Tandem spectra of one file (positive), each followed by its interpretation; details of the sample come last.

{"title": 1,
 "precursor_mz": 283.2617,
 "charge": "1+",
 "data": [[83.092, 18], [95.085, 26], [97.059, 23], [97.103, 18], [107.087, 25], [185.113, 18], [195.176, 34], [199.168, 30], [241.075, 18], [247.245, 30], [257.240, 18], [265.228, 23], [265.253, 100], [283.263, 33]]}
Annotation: Fragments: 265.253 C18H33O+, 247.245 C18H31+, 199.168 C12H23O2+, 195.176 C13H23O+. Ion formula C18H35O2+; adduct and structure open. (p = 0.99). It comes off at 59 s.

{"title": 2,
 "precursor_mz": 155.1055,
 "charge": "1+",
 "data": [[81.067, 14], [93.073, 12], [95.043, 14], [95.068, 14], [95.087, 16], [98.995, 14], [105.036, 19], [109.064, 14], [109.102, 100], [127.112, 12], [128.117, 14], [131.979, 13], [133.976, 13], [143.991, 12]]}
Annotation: Fragment formulas: 127.112 C8H15O+, 109.102 C8H13+, 109.064 C7H9O+, 95.087 C7H11+. Ion formula C9H15O2+; adduct and structure open. (p = 0.95). It comes off at 67 s.

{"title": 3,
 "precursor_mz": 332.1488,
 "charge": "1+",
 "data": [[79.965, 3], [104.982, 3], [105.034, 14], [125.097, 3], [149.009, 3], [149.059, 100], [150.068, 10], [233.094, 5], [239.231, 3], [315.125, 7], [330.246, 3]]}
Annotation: Fragment formulas: 315.125 C18H19O5+, 149.059 C9H9O2+, 105.034 C7H5O+. [M+NH4]+ of C18H18O5: Diethylene glycol dibenzoate, O=C(OCCOCCOC(=O)c1ccccc1)c1ccccc1. Class: Benzene and substituted derivatives. (p = 0.94). It comes off at 86 s.
Candidates for C18H18O5 [M+NH4]+, with the chance of each: Diethylene glycol dibenzoate, O=C(OCCOCCOC(=O)c1ccccc1)c1ccccc1 94%; not listed 6%

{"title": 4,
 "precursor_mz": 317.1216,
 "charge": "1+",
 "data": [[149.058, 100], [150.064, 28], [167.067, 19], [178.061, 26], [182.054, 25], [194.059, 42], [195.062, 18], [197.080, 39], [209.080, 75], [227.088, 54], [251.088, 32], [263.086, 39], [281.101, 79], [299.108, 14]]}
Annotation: Fragments: 281.101 C14H17O6+, 209.080 C11H13O4+, 197.080 C10H13O4+, 149.058 C9H9O2+. Ion formula C14H21O8+; adduct and structure open. Possibly formed in the source. (p = 0.98). It comes off at 136 s.

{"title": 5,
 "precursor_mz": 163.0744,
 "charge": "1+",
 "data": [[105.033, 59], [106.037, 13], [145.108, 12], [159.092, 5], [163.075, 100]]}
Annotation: Ion formula C10H11O2+; adduct and structure open. Possibly formed in the source. (p = 1.00). It comes off at 165 s.

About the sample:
Species: Homo sapiens
Acquired on: maXis
Run details: clinical group: deceased; extract: 80% methanol; material: skin swab; method: reverse phase C18, positive ESI, maXis II; treatment: decomposition of donor body outdoors
Project: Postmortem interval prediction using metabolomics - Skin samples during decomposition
